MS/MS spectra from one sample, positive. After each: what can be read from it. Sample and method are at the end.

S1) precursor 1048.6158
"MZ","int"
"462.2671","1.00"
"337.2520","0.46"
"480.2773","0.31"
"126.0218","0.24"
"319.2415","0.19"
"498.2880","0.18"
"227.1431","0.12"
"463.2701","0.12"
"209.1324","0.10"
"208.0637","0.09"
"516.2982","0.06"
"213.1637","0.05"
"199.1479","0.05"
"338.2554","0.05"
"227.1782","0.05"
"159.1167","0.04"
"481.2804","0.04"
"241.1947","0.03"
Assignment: Ion formula C52H94N3O14S2+; adduct and structure open. Another ion of the same compound would help confirm this. It comes off at 2.8 min.
Assigned peaks: 227.1782: C17H23+; 227.1431: C16H19O+; 213.1637: C16H21+; 208.0637: C7H14NO4S+; 199.1479: C15H19+; 159.1167: C12H15+; 126.0218: C2H8NO3S+

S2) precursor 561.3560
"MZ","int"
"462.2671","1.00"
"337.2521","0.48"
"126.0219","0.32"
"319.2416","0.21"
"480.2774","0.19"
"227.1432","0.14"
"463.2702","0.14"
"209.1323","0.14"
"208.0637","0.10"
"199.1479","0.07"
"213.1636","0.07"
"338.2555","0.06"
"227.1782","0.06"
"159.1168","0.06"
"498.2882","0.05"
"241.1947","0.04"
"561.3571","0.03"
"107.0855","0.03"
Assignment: Likely formula C28H49NO7S ([M+NH4]+, ion C28H53N2O7S+). It comes off at 2.8 min.
Assigned peaks: 561.3571: C28H53N2O7S+ (precursor); 498.2882: C26H44NO6S+ loss of C2H9NO; 480.2774: C26H42NO5S+ loss of C2H11NO2; 462.2671: C26H40NO4S+ loss of C2H13NO3; 337.2521: C16H37N2O3S+; 319.2416: C16H35N2O2S+; 227.1782: C17H23+; 227.1432: C16H19O+; 213.1636: C16H21+; 208.0637: C7H14NO4S+; 199.1479: C15H19+; 159.1168: C12H15+; 126.0219: C2H8NO3S+

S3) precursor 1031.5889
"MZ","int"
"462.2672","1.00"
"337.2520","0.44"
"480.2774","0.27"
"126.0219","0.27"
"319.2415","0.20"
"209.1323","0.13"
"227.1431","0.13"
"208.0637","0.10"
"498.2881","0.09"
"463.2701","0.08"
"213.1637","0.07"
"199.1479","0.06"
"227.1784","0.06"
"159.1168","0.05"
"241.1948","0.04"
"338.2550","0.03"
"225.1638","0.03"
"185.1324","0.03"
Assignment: Ion formula C52H91N2O14S2+; adduct and structure open. Class: Steroids and steroid derivatives. It comes off at 2.8 min.
Candidates for C26H45NO7S [2M+H]+, with the chance of each: taurohyocholic acid, CC(CCC(=O)NCCS(=O)(=O)O)C1CCC2C3C(O)C(O)C4CC(O)CCC4(C)C3CCC12C, p=0.30; other, p=0.70
Assigned peaks: 462.2672: C26H40NO4S+; 227.1784: C17H23+; 227.1431: C16H19O+; 213.1637: C16H21+; 208.0637: C7H14NO4S+; 199.1479: C15H19+; 159.1168: C12H15+; 126.0219: C2H8NO3S+

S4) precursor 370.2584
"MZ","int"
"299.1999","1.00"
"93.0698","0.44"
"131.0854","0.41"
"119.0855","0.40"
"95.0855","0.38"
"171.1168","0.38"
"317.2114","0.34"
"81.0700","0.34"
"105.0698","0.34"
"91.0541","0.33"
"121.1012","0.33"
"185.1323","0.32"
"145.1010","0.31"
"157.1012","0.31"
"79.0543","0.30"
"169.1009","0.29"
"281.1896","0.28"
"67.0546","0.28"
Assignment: Ion formula C20H36NO5+; adduct and structure open. It comes off at 2.9 min.
Assigned peaks: 317.2114: C20H29O3+ loss of 2 H2O + NH3; 299.1999: C20H27O2+ loss of H9NO3; 281.1896: C20H25O+ loss of H11NO4; 185.1323: C14H17+; 171.1168: C13H15+; 169.1009: C13H13+; 157.1012: C12H13+; 145.1010: C11H13+; 131.0854: C10H11+; 121.1012: C9H13+; 119.0855: C9H11+; 105.0698: C8H9+; 95.0855: C7H11+; 93.0698: C7H9+; 91.0541: C7H7+; 81.0700: C6H9+; 79.0543: C6H7+; 67.0546: C5H7+

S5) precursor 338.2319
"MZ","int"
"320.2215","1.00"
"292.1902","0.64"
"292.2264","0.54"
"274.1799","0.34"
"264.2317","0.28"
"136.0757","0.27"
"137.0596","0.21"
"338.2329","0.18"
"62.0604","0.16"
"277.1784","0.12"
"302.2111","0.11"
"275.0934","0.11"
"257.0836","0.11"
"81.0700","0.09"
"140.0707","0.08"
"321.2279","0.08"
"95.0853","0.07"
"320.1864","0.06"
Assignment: Likely formula C19H31NO4 ([M+H]+, ion C19H32NO4+). It comes off at 3.0 min.
Assigned peaks: 338.2329: C19H32NO4+ (precursor); 320.2215: C19H30NO3+ loss of H2O; 302.2111: C19H28NO2+ loss of 2 H2O; 292.2264: C18H30NO2+ loss of CH2O2; 292.1902: C17H26NO3+ loss of C2H6O; 277.1784: C17H25O3+ loss of C2H7NO; 274.1799: C17H24NO2+ loss of C2H8O2; 264.2317: C17H30NO+ loss of C2H2O3; 140.0707: C7H10NO2+; 137.0596: C8H9O2+; 136.0757: C8H10NO+; 95.0853: C7H11+; 81.0700: C6H9+; 62.0604: C2H8NO+

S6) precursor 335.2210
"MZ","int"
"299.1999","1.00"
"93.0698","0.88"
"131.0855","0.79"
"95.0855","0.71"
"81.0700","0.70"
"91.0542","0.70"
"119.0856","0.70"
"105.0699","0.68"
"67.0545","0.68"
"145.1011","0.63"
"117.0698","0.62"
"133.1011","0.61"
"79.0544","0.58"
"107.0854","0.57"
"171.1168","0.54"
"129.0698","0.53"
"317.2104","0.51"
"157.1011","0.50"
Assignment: Ion formula C20H31O4+; adduct and structure open. It comes off at 3.1 min.
Assigned peaks: 317.2104: C20H29O3+ loss of H2O; 299.1999: C20H27O2+ loss of 2 H2O; 171.1168: C13H15+; 157.1011: C12H13+; 145.1011: C11H13+; 133.1011: C10H13+; 131.0855: C10H11+; 129.0698: C10H9+; 119.0856: C9H11+; 117.0698: C9H9+; 107.0854: C8H11+; 105.0699: C8H9+; 95.0855: C7H11+; 93.0698: C7H9+; 91.0542: C7H7+; 81.0700: C6H9+; 79.0544: C6H7+; 67.0545: C5H7+

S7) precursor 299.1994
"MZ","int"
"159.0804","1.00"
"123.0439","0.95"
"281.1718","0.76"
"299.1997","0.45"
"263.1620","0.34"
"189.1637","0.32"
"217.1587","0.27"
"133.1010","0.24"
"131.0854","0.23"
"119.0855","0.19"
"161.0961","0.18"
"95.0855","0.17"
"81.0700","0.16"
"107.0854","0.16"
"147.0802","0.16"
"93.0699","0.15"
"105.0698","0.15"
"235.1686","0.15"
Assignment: Ion formula C20H27O2+; adduct and structure open. It comes off at 3.3 min.
Candidates for C20H28O3 [M+H-H2O]+, with the chance of each: Cafestol, CC12CCc3occc3C1CCC13CC(CCC12)C(O)(CO)C3, p=0.08; 5,6-epoxyretinoate, CC(C=CC12OC1(C)CCCC2(C)C)=CC=CC(C)=CC(=O)O, p=0.04; other, p=0.88
Assigned peaks: 299.1997: C20H27O2+ (precursor); 235.1686: C15H23O2+ loss of C5H4; 217.1587: C15H21O+ loss of C5H6O; 189.1637: C14H21+; 161.0961: C11H13O+; 159.0804: C11H11O+; 147.0802: C10H11O+; 133.1010: C10H13+; 131.0854: C10H11+; 123.0439: C7H7O2+; 119.0855: C9H11+; 107.0854: C8H11+; 105.0698: C8H9+; 95.0855: C7H11+; 93.0699: C7H9+; 81.0700: C6H9+

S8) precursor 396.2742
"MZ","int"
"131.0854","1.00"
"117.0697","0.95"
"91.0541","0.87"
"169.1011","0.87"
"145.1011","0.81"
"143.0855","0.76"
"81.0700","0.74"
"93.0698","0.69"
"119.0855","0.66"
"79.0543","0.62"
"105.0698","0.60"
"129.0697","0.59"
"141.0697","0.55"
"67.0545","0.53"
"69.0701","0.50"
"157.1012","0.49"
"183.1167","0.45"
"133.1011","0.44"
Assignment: Likely formula C22H34O5 ([M+NH4]+, ion C22H38NO5+). It comes off at 3.4 min.
Assigned peaks: 183.1167: C14H15+; 169.1011: C13H13+; 157.1012: C12H13+; 145.1011: C11H13+; 143.0855: C11H11+; 141.0697: C11H9+; 133.1011: C10H13+; 131.0854: C10H11+; 129.0697: C10H9+; 119.0855: C9H11+; 117.0697: C9H9+; 105.0698: C8H9+; 93.0698: C7H9+; 91.0541: C7H7+; 81.0700: C6H9+; 79.0543: C6H7+; 69.0701: C5H9+; 67.0545: C5H7+

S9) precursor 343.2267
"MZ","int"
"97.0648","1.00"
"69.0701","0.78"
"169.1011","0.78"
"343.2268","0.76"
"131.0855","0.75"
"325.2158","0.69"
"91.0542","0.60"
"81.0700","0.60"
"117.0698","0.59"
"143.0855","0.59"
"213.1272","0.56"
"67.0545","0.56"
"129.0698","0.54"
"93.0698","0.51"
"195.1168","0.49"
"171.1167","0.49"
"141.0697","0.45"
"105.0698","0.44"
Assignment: Ion formula C22H31O3+; adduct and structure open. It comes off at 3.4 min.
Assigned peaks: 343.2268: C22H31O3+ (precursor); 325.2158: C22H29O2+ loss of H2O; 213.1272: C15H17O+; 195.1168: C15H15+; 171.1167: C13H15+; 169.1011: C13H13+; 143.0855: C11H11+; 141.0697: C11H9+; 131.0855: C10H11+; 129.0698: C10H9+; 117.0698: C9H9+; 105.0698: C8H9+; 97.0648: C6H9O+; 93.0698: C7H9+; 91.0542: C7H7+; 81.0700: C6H9+; 69.0701: C5H9+; 67.0545: C5H7+

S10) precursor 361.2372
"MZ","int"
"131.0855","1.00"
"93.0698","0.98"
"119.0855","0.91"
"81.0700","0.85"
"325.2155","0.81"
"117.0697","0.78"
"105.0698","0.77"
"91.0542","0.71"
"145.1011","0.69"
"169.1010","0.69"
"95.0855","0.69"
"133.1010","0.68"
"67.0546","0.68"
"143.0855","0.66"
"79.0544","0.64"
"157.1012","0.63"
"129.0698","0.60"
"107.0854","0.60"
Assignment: Ion formula C22H33O4+; adduct and structure open. It comes off at 3.4 min.
Assigned peaks: 325.2155: C22H29O2+ loss of 2 H2O; 169.1010: C13H13+; 157.1012: C12H13+; 145.1011: C11H13+; 143.0855: C11H11+; 133.1010: C10H13+; 131.0855: C10H11+; 129.0698: C10H9+; 119.0855: C9H11+; 117.0697: C9H9+; 107.0854: C8H11+; 105.0698: C8H9+; 95.0855: C7H11+; 93.0698: C7H9+; 91.0542: C7H7+; 81.0700: C6H9+; 79.0544: C6H7+; 67.0546: C5H7+

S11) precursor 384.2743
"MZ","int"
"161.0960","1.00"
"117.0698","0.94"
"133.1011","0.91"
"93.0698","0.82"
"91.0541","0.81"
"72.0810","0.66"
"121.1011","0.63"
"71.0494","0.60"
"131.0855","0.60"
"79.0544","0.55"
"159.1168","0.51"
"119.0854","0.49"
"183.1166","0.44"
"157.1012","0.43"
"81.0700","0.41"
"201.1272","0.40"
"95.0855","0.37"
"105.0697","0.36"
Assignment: Ion formula C21H38NO5+; adduct and structure open. It comes off at 3.5 min.
Assigned peaks: 201.1272: C14H17O+; 183.1166: C14H15+; 161.0960: C11H13O+; 159.1168: C12H15+; 157.1012: C12H13+; 133.1011: C10H13+; 131.0855: C10H11+; 121.1011: C9H13+; 119.0854: C9H11+; 117.0698: C9H9+; 105.0697: C8H9+; 95.0855: C7H11+; 93.0698: C7H9+; 91.0541: C7H7+; 81.0700: C6H9+; 79.0544: C6H7+; 71.0494: C4H7O+

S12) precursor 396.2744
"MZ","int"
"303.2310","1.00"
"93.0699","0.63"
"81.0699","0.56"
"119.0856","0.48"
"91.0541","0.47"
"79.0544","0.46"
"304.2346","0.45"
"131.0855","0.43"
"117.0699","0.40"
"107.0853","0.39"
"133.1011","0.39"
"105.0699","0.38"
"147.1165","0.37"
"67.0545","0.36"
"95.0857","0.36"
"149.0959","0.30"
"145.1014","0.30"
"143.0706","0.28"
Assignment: Ion formula C22H38NO5+; adduct and structure open. It comes off at 3.5 min.
Assigned peaks: 303.2310: C20H31O2+ loss of C2H7NO3; 149.0959: C10H13O+; 147.1165: C11H15+; 145.1014: C11H13+; 143.0706: C7H11O3+; 133.1011: C10H13+; 131.0855: C10H11+; 119.0856: C9H11+; 117.0699: C9H9+; 107.0853: C8H11+; 105.0699: C8H9+; 95.0857: C7H11+; 93.0699: C7H9+; 91.0541: C7H7+; 81.0699: C6H9+; 79.0544: C6H7+; 67.0545: C5H7+

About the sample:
Source given for the study: environmental samples
Acquired on: Q Exactive
Preparation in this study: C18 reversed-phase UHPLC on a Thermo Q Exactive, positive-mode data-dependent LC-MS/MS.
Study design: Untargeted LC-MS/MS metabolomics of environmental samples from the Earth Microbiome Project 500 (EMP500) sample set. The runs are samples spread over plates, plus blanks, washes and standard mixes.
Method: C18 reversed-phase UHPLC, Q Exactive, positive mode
Title: EMP 500 Metabolomics
Tags: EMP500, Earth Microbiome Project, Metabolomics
